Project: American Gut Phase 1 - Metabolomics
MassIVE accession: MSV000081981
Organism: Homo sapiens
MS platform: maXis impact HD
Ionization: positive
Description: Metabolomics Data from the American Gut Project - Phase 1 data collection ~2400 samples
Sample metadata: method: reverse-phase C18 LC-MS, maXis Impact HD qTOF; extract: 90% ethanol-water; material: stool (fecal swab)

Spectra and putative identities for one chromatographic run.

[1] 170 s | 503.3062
87.0443   420 = C4H7O2+
89.0598   7797 = C4H9O2+ from *CCOCCO
90.0633   287
131.0691   447 = C6H11O3+
133.0855   9999 = C6H13O3+ from *CCOCCOCCO
134.0887   676
175.0968   379 = C8H15O4+
177.1113   5805 = C8H17O4+ from *CCOCCOCCOCCO
178.1146   592
219.1207   201
221.1371   1969 = C10H21O5+ from *CCOCCOCCOCCOCCO
222.1415   282
239.1482   220 = C10H23O6+ from *OCCOCCOCCOCCOCCO
265.1624   723 = C12H25O6+ from *CCOCCOCCOCCOCCOCCO
283.1736   502 = C12H27O7+ from *OCCOCCOCCOCCOCCOCCO
309.1899   563
327.2025   339 = C14H31O8+ from *OCCOCCOCCOCCOCCOCCOCCO
353.2168   374
371.2282   260
397.2484   226
415.2548   581
459.2787   686
503.3061   9628 = C22H47O12+ precursor
Interpretation: C22H46O12, seen as [M+H]+. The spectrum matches undecaethylene glycol, OCCOCCOCCOCCOCCOCCOCCOCCOCCOCCOCCO (MSI level 2). (Organic oxygen compounds / Organooxygen compounds)

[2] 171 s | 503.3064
87.0440   721 = C4H7O2+
89.0599   8949 = C4H9O2+ from *CCOCCO
90.0618   394
131.0707   1034 = C6H11O3+
133.0854   9999 = C6H13O3+ from *CCOCCOCCO
134.0881   711
175.0968   522 = C8H15O4+
177.1109   5893 = C8H17O4+ from *CCOCCOCCOCCO
178.1140   549
221.1371   869 = C10H21O5+ from *CCOCCOCCOCCOCCO
239.1493   249 = C10H23O6+ from *OCCOCCOCCOCCOCCO
265.1632   707 = C12H25O6+ from *CCOCCOCCOCCOCCOCCO
283.1733   489 = C12H27O7+ from *OCCOCCOCCOCCOCCOCCO
309.1849   698
327.2020   216 = C14H31O8+ from *OCCOCCOCCOCCOCCOCCOCCO
353.2152   269
371.2260   600
415.2511   687
441.2610   239
459.2820   576 = C20H43O11+ (loss of C2H4O)
503.3073   9047 = C22H47O12+ precursor
Interpretation: Level 2: undecaethylene glycol | C22H46O12 | [M+H]+ | OCCOCCOCCOCCOCCOCCOCCOCCOCCOCCOCCO. Compound class: Organic oxygen compounds / Organooxygen compounds.

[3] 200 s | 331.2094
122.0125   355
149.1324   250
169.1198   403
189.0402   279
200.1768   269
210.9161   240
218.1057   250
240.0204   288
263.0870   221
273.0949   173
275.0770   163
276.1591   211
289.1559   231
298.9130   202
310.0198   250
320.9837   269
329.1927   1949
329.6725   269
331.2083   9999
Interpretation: Not annotated.

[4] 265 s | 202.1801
134.9617   531
138.9598   274
156.1718   1010
174.1850   9999 = C10H24NO+ (loss of CO)
175.1895   479
182.9587   565
183.9636   411
184.1697   3886 = C11H22NO+ (loss of H2O)
202.1787   9535 = C11H24NO2+ precursor
Interpretation: C11H24NO2+; most likely C11H23NO2 as [M+H]+. No structure assigned. Estimated probability 0.97.
Structure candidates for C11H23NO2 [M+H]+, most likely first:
0.18 CCCCCCCCN(C=O)CCO (in silico)
0.82 none of these

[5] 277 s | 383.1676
79.0518   223
83.0063   184
93.0706   419 = C7H9+
109.0994   127
121.1008   769 = C9H13+
128.1119   92
139.1124   169 = C9H15O+
143.1093   96
165.0397   146 = C5H9O6+
196.0379   100
261.1468   169
263.1247   227 = C13H20NaO4+
301.1659   131 = C15H25O6+ (loss of C2H3NaO2)
305.1612   138
319.1446   119
321.1672   219 = C16H26NaO5+ (loss of CH2O3)
322.1769   269
323.1457   1249 = C15H24NaO6+ (loss of C2H4O2)
324.1411   227
331.2198   92
335.0071   96
344.3705   154
346.6698   123
353.7508   92
364.7207   108
372.1747   135
381.1803   804
383.1675   9999 = C17H28NaO8+ precursor
Interpretation: C17H28NaO8+; most likely C17H28O8 as [M+Na]+. No structure assigned. Likely class: Carboxylic acids and derivatives. Estimated probability 0.92.
Structure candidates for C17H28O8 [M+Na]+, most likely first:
0.30 4,6,8-triacetyloxynonan-2-yl acetate, CC(=O)OC(C)CC(CC(CC(C)OC(C)=O)OC(C)=O)OC(C)=O
0.20 [5-acetyloxy-3,3-bis(2-acetyloxyethyl)pentyl] acetate, CC(=O)OCCC(CCOC(C)=O)(CCOC(C)=O)CCOC(C)=O
0.07 [(2R,3R,4R,5S)-3,4,5-triacetyloxynonan-2-yl] acetate, CCCCC(OC(C)=O)C(OC(C)=O)C(OC(C)=O)C(C)OC(C)=O
0.04 [(2S,3S,4R)-2,3,4-triacetyloxynonyl] acetate, CCCCCC(OC(C)=O)C(OC(C)=O)C(COC(C)=O)OC(C)=O
0.39 none of these

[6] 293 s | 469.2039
79.0553   413
119.0829   282
121.0629   171 = C6H10NaO+
123.1171   166 = C9H15+
131.0832   211
143.1077   171
145.0543   196
145.1031   191
147.1169   1157 = C11H15+
148.1206   398
151.0921   166
161.1316   161 = C12H17+
177.1286   267
223.1686   186 = C14H23O2+
225.0005   317 = C7H6NaO7+
257.1128   166 = C14H18NaO3+
260.1673   181
303.1880   171
347.1835   317
349.1585   392
350.1615   181
407.2046   433 = C20H32NaO7+ (loss of CH2O3)
408.3563   161
409.1816   1489 = C19H30NaO8+ (loss of C2H4O2)
410.1825   362
426.3318   196
467.2304   1278
469.2048   9999 = C21H34NaO10+ precursor
Interpretation: The ion is C21H34NaO10+. Estimated probability 0.95.

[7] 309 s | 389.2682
117.0685   328
145.1012   815 = C11H13+
147.1166   1814 = C11H15+
148.1191   334
149.1312   657 = C11H17+
159.1181   293
161.1332   552
165.1273   401 = C11H17O+
171.1177   334
185.1289   266
197.1298   326
199.1490   401
201.1633   269
213.1622   347
229.1574   312
231.1757   431
243.1413   396
269.1761   326
307.2407   622 = C23H31+ (loss of CH6O4)
325.2502   4128 = C23H33O+ (loss of CH2O2 + H2O)
326.2541   603
335.2346   1125 = C24H31O+ (loss of 3 H2O)
353.2456   2202 = C24H33O2+ (loss of 2 H2O)
354.2480   547
371.2571   9999 = C24H35O3+ (loss of H2O)
372.2632   2514
373.2650   547
389.2661   522 = C24H37O4+ precursor
Interpretation: The ion is C24H37O4+. Likely class: Steroids and steroid derivatives. Estimated probability 1.00.

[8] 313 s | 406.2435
79.0531   426 = C6H7+
81.0700   224
93.0678   718
107.0846   1301 = C8H11+
109.1001   232
121.0987   613
123.1171   209
133.0999   554
134.9017   299
147.1207   254
149.1320   9999 = C11H17+
150.1388   239
165.1017   277
167.1441   232
189.1592   299
190.1707   284
201.0551   209
207.1734   628 = C14H23O+
208.1512   239
209.1514   703
267.1964   531 = C16H27O3+
269.1743   1047 = C15H25O4+
327.2164   568 = C18H31O5+ (loss of CH5NO3)
329.1959   5185 = C17H29O6+ (loss of C2H7NO2)
330.1994   583
347.1888   322
349.1956   890
389.2108   381
Interpretation: C19H36NO8+; most likely C19H32O8 as [M+NH4]+. No structure assigned. Likely class: Carboxylic acids and derivatives. Estimated probability 0.96.

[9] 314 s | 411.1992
87.0439   63
93.0722   105
107.0849   220 = C8H11+
117.0700   57
121.1010   64
125.1016   64
149.1322   1828 = C11H17+
149.1630   63
150.1354   304
167.1438   88
169.1023   56
179.1490   57
195.1172   54
231.1340   167 = C13H20NaO2+
254.2203   59
291.1576   368
329.2043   142
349.2029   220
351.1770   1427 = C17H28NaO6+ (loss of C2H4O2)
351.3355   51
352.1891   122
386.8164   57
389.1489   54
405.1624   106
409.1870   122
409.2220   691
411.1985   9999 = C19H32NaO8+ precursor
Interpretation: C19H32NaO8+; most likely C19H32O8 as [M+Na]+. No structure assigned. Likely class: Carboxylic acids and derivatives. Estimated probability 0.97.

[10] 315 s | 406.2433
93.0702   1003 = C7H9+
95.0853   418 = C7H11+
107.0849   1232 = C8H11+
121.0990   794
122.1054   202
149.1323   9999 = C11H17+
150.1347   905
151.1428   369
167.1488   223
189.1632   265
209.1500   633
269.1754   912 = C15H25O4+
270.1701   341
327.2222   209
328.2185   334
329.1948   3891 = C17H29O6+ (loss of C2H7NO2)
330.1986   571
Interpretation: C19H36NO8+; most likely C19H32O8 as [M+NH4]+. No structure assigned. Likely class: Carboxylic acids and derivatives. Estimated probability 0.96.

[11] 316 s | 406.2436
79.0550   527 = C6H7+
80.0528   312
93.0712   478
107.0859   3764 = C8H11+
119.0574   254
122.1050   439
123.1168   234
137.1318   254
149.1323   9999 = C11H17+
150.1330   2029
167.1433   410 = C11H19O+
187.1439   332
189.1671   546
198.1614   283
209.1529   302
229.1526   263
267.1068   224
267.1929   790
269.1757   478 = C15H25O4+
270.1850   341
295.0334   224
323.2254   293
329.1958   4946 = C17H29O6+ (loss of C2H7NO2)
330.1973   1102
331.2030   283
348.1806   322
391.1432   283
392.3200   410
Interpretation: C19H36NO8+; most likely C19H32O8 as [M+NH4]+. No structure assigned. Likely class: Carboxylic acids and derivatives. Estimated probability 0.95.

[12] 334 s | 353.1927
81.0697   328 = C6H9+
83.0117   122 = C4H3O2+
95.0853   853 = C7H11+
96.0881   101
109.1006   261 = C8H13+
129.0836   139
135.1178   97
151.1473   635 = C11H19+
165.0480   76
175.1487   143 = C13H19+
212.0457   118
221.0960   156
233.1520   231
271.1290   80
285.1556   101
291.1886   151
292.1890   105
293.1038   185
293.1718   1824 = C15H26NaO4+ (loss of C2H4O2)
331.1952   164
335.9267   80
341.2382   88
345.2766   126
351.2100   845
353.1924   9999 = C17H30NaO6+ precursor
Interpretation: C17H30NaO6+; most likely C17H30O6 as [M+Na]+. No structure assigned. Estimated probability 0.96.
Structure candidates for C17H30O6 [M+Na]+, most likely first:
0.11 (3,7-diacetyloxy-2,8-dimethylnonan-5-yl) acetate, CC(=O)OC(CC(OC(C)=O)C(C)C)CC(OC(C)=O)C(C)C
0.11 2,2-bis(acetyloxymethyl)nonyl acetate, CCCCCCCC(COC(C)=O)(COC(C)=O)COC(C)=O
0.78 none of these

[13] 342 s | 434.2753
81.0699   1717 = C6H9+
95.0856   4570 = C7H11+
107.0880   1694
119.0851   1114 = C9H11+
133.1033   1067
135.1203   1160
157.1220   1091 = C9H17O2+
177.1633   9999 = C13H21+
178.1670   1276
179.1761   1114
185.1222   788
199.1643   1137
217.1978   1160
235.2023   905
237.1852   3132 = C15H25O2+
238.1911   951
255.1987   951
281.1373   1160
295.2276   1322 = C18H31O3+
297.2043   6147 = C17H29O4+
298.2090   2854
355.2442   2551
357.2267   5825 = C19H33O6+ (loss of C2H7NO2)
358.2324   2019
359.2230   1114
375.2164   2876
376.1713   1044
377.2338   1623
Interpretation: C21H40NO8+; most likely C21H36O8 as [M+NH4]+. No structure assigned. Likely class: Carboxylic acids and derivatives. Estimated probability 0.95.
Structure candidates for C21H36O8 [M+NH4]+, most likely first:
0.07 [7-acetyloxy-4,4-bis(3-acetyloxypropyl)heptyl] acetate, CC(=O)OCCCC(CCCOC(C)=O)(CCCOC(C)=O)CCCOC(C)=O
0.05 [(2S,3S,4R)-2,3,4-triacetyloxytridecyl] acetate, CCCCCCCCCC(OC(C)=O)C(OC(C)=O)C(COC(C)=O)OC(C)=O
0.88 none of these

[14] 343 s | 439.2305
81.0755   82
89.0582   82
95.0852   84 = C7H11+
107.0839   103
121.1007   290 = C9H13+
149.1311   144
155.1460   75
163.1118   66 = C11H15O+
177.1629   382 = C13H21+
178.1650   334
194.0579   75
195.1758   257
228.0203   69
259.1652   304 = C15H24NaO2+
259.2094   127
261.2172   114 = C16H30NaO+
317.2085   171 = C18H30NaO3+
319.1878   596
320.1921   105
357.2263   127
377.2287   79 = C20H34NaO5+ (loss of CH2O3)
379.2093   1495 = C19H32NaO6+ (loss of C2H4O2)
380.2148   276
416.1824   75
423.3299   88
424.3591   118
437.2504   795
439.2297   9999 = C21H36NaO8+ precursor
Interpretation: C21H36NaO8+; most likely C21H36O8 as [M+Na]+. No structure assigned. Likely class: Carboxylic acids and derivatives. Estimated probability 0.95.

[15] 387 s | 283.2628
81.0698   1341 = C6H9+
83.0864   2140
85.1011   1946 = C6H13+
93.0720   868
95.0851   1666 = C7H11+
97.0651   1457 = C6H9O+
97.1005   1867 = C7H13+
109.1008   1365 = C8H13+
111.0795   969 = C7H11O+
111.1150   953
121.1010   861 = C9H13+
123.1164   1039 = C9H15+
125.0949   1791 = C8H13O+
135.1161   2907 = C10H15+
137.1326   1101 = C10H17+
143.1051   1139
149.1313   2309 = C11H17+
153.1263   1209 = C10H17O+
163.1470   1116
167.1416   1814
171.1393   1131
177.1597   976
195.1754   1511
213.1852   961 = C13H25O2+ (loss of C5H10)
247.2421   4907 = C18H31+ (loss of 2 H2O)
248.2421   969
265.2526   9999 = C18H33O+ (loss of H2O)
266.2532   1573
Interpretation: The ion is C18H35O2+. Estimated probability 1.00.

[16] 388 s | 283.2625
81.0706   3169 = C6H9+
83.0860   4387 = C6H11+
85.1024   5082
95.0854   3100 = C7H11+
97.0644   1903 = C6H9O+
97.1015   3816 = C7H13+
109.1001   1942 = C8H13+
111.1150   1846
115.0761   1999 = C6H11O2+
121.1008   3303 = C9H13+
123.1163   2396 = C9H15+
125.0953   3286 = C8H13O+
129.0905   2337 = C7H13O2+
135.1176   3574
139.1102   3469
143.1042   1875
149.1320   4174 = C11H17+
153.1267   4165 = C10H17O+
157.1220   2184 = C9H17O2+
163.1477   3855
167.1425   2241 = C11H19O+
181.1571   3884
191.1788   2492
195.1745   2685 = C13H23O+ (loss of C5H12O)
247.2410   7333 = C18H31+ (loss of 2 H2O)
248.2451   2888
265.2521   9999 = C18H33O+ (loss of H2O)
266.2542   3999
Interpretation: The ion is C18H35O2+. Estimated probability 1.00.

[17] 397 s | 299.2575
81.0701   1398 = C6H9+
83.0858   1417 = C6H11+
95.0847   813 = C7H11+
97.1008   1297 = C7H13+
98.1040   352
99.0798   352 = C6H11O+
107.0866   532
109.1012   932 = C8H13+
111.1172   618 = C8H15+
123.1180   1036
125.1314   390 = C9H17+
133.0983   551
139.1114   447 = C9H15O+
141.1268   2563 = C9H17O+
142.1274   485
151.1128   414
163.1481   337 = C12H19+
169.1573   366
179.1823   314
193.1585   828
245.2259   1284 = C18H29+ (loss of 3 H2O)
246.2257   418
253.2524   2805 = C17H33O+ (loss of CH2O2)
254.2573   381
263.2357   2059 = C18H31O+ (loss of 2 H2O)
281.2463   1673 = C18H33O2+ (loss of H2O)
282.2544   746
299.2583   9999 = C18H35O3+ precursor
Interpretation: The ion is C18H35O3+. Estimated probability 1.00.

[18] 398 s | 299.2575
79.0571   514
81.0699   992 = C6H9+
83.0853   1238 = C6H11+
95.0853   560 = C7H11+
97.1008   1546 = C7H13+
107.0867   351
109.1004   572 = C8H13+
111.1170   660 = C8H15+
119.0882   366
123.1164   557 = C9H15+
125.1315   841 = C9H17+
133.0997   406
137.0945   569
137.1298   514
141.1267   3657 = C9H17O+
142.1300   484
179.1438   550
181.1585   526 = C12H21O+
199.1675   408
235.2411   496 = C17H31+ (loss of CH2O2 + H2O)
245.2230   995
253.2522   1326 = C17H33O+ (loss of CH2O2)
254.2541   354
263.2352   1709 = C18H31O+ (loss of 2 H2O)
264.2359   560
281.2462   1813 = C18H33O2+ (loss of H2O)
282.2486   469
299.2578   9999 = C18H35O3+ precursor
Interpretation: The ion is C18H35O3+. Estimated probability 1.00.

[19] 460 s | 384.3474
83.0836   2086
85.0990   500
95.0907   1103
114.0903   603 = C6H12NO+
121.1035   638
125.1319   379
128.1074   586 = C7H14NO+
135.1172   897 = C10H15+
163.1485   396
179.1040   517
198.1852   500 = C12H24NO+
204.0919   414
205.1911   707
209.0374   569
212.1877   569
240.2257   345
247.2421   431
277.2845   379
282.2866   500
289.1774   396
303.2987   552
321.3098   724
322.3138   396
336.9433   362
338.3421   9999 = C22H44NO+ (loss of CH2O2)
339.3404   1052
340.3403   673
382.4573   638
Interpretation: The ion is C23H46NO3+. Estimated probability 1.00.

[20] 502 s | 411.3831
99.0425   329
99.1192   306
109.1011   9999 = C8H13+
110.1050   1442
127.1122   2514 = C8H15O+
265.2520   290
267.2647   768
393.3643   690
411.3824   502 = C26H51O3+ precursor
Interpretation: The ion is C26H51O3+. Likely class: Fatty Acyls. Estimated probability 1.00.

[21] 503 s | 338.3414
81.0705   324 = C6H9+
83.0858   597 = C6H11+
85.1002   266 = C6H13+
95.0858   366 = C7H11+
97.0647   228 = C6H9O+
97.1009   815 = C7H13+
100.0759   503 = C5H10NO+
109.1019   251 = C8H13+
111.0795   165 = C7H11O+
111.1164   319 = C8H15+
114.0893   283
123.1162   140 = C9H15+
125.0948   210
128.1075   232 = C7H14NO+
135.1158   518 = C10H15+
142.1205   210
149.1300   278
163.1443   180
184.1693   191 = C11H22NO+
212.1994   331 = C13H26NO+
226.2168   223 = C14H28NO+
240.2310   182 = C15H30NO+ (loss of C7H14)
254.2456   145
303.3053   762 = C22H39+ (loss of H2O + NH3)
304.3104   168
321.3140   1781 = C22H41O+ (loss of NH3)
322.3180   289
338.3413   9999 = C22H44NO+ precursor
Interpretation: [M+H]+ of FA 22:1 amide, C22H43NO; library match, given at the level the spectrum supports. Compound class: fatty acid amide.

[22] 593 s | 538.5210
87.0447   1169 = C4H7O2+
107.0880   806
133.1109   846
147.1175   2057 = C11H15+
165.0696   806
187.1494   1089
221.0254   685
233.1842   786
264.2680   9999 = C18H34N+
265.2708   1290
269.2242   746 = C20H29+
281.2882   2278
282.2800   7680 = C18H36NO+
282.3539   806
283.2749   746
299.3076   3366
300.3117   786
356.1796   988
388.3168   786
444.3757   2116
445.3708   1432
472.8445   726
502.5185   826
520.5049   4394 = C34H66NO2+ (loss of H2O)
521.5083   2802
522.5217   1048
536.4410   4194
536.5825   5605
Interpretation: Fragments are those of a ceramide. Mass fits Cer 18:1;O2/16:0, C34H67NO3, as [M+H]+. Double-bond positions are not determined.

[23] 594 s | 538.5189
96.0892   518
119.0852   548 = C9H11+
145.0533   474
209.1283   622
211.1422   489
224.1582   504
231.0819   474
264.2679   9999 = C18H34N+
265.2693   1792
281.2966   1260
282.2776   4384 = C18H36NO+
283.2789   711
284.2927   548 = C18H38NO+
285.3023   489
299.3078   1659
308.7970   593
426.7925   489
444.3777   1437
445.3746   504
479.3170   504
489.8024   578
502.5014   622
519.8398   489
520.5086   7807 = C34H66NO2+ (loss of H2O)
521.5142   2651
535.3380   741
536.4385   1852
536.5768   2074
Interpretation: ceramide; Cer 18:1;O2/16:0; C34H67NO3; [M+H]+.
